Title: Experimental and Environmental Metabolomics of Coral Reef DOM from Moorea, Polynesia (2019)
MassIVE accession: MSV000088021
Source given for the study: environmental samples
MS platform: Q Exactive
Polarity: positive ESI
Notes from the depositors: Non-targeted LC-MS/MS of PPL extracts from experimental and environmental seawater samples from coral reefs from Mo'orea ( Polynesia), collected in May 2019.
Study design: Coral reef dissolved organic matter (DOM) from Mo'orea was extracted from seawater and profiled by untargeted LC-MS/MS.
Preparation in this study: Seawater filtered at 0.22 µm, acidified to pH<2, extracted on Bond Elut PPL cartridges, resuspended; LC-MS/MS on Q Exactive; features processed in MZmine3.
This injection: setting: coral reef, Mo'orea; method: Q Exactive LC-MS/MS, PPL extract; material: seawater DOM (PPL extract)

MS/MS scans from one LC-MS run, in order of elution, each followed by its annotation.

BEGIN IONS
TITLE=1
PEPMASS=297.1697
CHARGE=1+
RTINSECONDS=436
93.0699 11 C7H9+
95.0855 100 C7H11+
97.0648 21 C6H9O+
99.0440 9 C5H7O2+
109.0648 9 C7H9O+
111.0804 23 C7H11O+
139.0753 45 C8H11O2+
141.0910 10 C8H13O2+
157.0861 41 C8H13O3+
159.1016 16 C8H15O3+
END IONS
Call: Ion formula C16H25O5+; adduct and structure open.

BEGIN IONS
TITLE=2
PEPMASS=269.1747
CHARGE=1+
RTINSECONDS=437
101.0597 89 C5H9O2+
105.0699 37 C8H9+
107.0855 78 C8H11+
123.1168 44 C9H15+
129.0546 39 C6H9O3+
173.1325 45 C13H17+ (C2H8O4 lost)
197.1324 65 C15H17+ (H8O4 lost)
215.1431 62 C15H19O+ (3 H2O lost)
233.1536 100 C15H21O2+ (2 H2O lost)
251.1642 78 C15H23O3+ (H2O lost)
END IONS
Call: Ion formula C15H25O4+; adduct and structure open.

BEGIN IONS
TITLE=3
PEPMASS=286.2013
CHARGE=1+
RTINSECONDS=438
101.0597 45 C5H9O2+
107.0855 38 C8H11+
123.1167 34 C9H15+
129.0545 27 C6H9O3+
173.1325 23 C13H17+
197.1324 48 C15H17+ (H11NO4 lost)
215.1431 42 C15H19O+ (H9NO3 lost)
233.1536 83 C15H21O2+ (2 H2O + NH3 lost)
251.1641 100 C15H23O3+ (H2O + NH3 lost)
269.1747 90 C15H25O4+ (NH3 lost)
END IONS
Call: C15H28NO4+; most likely C15H24O4 as [M+NH4]+. No structure assigned.

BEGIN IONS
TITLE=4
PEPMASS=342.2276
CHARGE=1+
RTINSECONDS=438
99.0441 5 C5H7O2+
107.0855 5 C8H11+
109.1012 9 C8H13+
140.1070 5 C8H14NO+
154.1227 100 C9H16NO+
172.1332 33 C9H18NO2+
289.1796 11 C18H25O3+ (2 H2O + NH3 lost)
306.2067 8 C18H28NO3+ (2 H2O lost)
307.1537 5
307.1901 10 C18H27O4+ (H2O + NH3 lost)
END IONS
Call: Ion formula C18H32NO5+; adduct and structure open.

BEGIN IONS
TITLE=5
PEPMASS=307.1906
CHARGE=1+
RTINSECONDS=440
95.0492 64 C6H7O+
99.0441 100 C5H7O2+
107.0856 71 C8H11+
109.0649 72 C7H9O+
123.0805 56
133.1013 57
161.0962 60 C11H13O+
289.1439 54
289.1800 85 C18H25O3+ (H2O lost)
307.1902 68 precursor
END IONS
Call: Ion formula C18H27O4+; adduct and structure open.

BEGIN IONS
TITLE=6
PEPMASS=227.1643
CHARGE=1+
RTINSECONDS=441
85.0649 51 C5H9O+
93.0699 43 C7H9+
95.0855 40 C7H11+
107.0855 45 C8H11+
121.1012 31
123.0804 100
135.1168 46 C10H15+ (C3H8O3 lost)
173.1326 31 C13H17+ (3 H2O lost)
191.1430 70 C13H19O+ (2 H2O lost)
209.1526 28
END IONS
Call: Ion formula C13H23O3+; adduct and structure open.

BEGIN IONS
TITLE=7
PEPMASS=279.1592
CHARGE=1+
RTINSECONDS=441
93.0699 21 C7H9+
95.0855 20 C7H11+
119.0856 25 C9H11+
123.0805 31
133.1012 34
147.0805 22 C10H11O+
165.0911 74 C10H13O2+
183.1018 68 C10H15O3+ (C6H8O lost)
243.1382 47 C16H19O2+ (2 H2O lost)
261.1487 100 C16H21O3+ (H2O lost)
END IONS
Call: Ion formula C16H23O4+; adduct and structure open.

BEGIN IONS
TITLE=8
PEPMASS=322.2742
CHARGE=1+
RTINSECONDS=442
100.1121 10 C6H14N+
130.1591 38 C8H20N+
137.0597 24 C8H9O2+
142.1591 14 C9H20N+
175.1118 5 C12H15O+
193.1223 13 C12H17O2+
264.1959 11 C16H26NO2+ (C4H10 lost)
266.2116 7 C16H28NO2+ (C4H8 lost)
307.2508 6 C19H33NO2+•
322.2742 100 precursor
END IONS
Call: Ion formula C20H36NO2+; adduct and structure open.
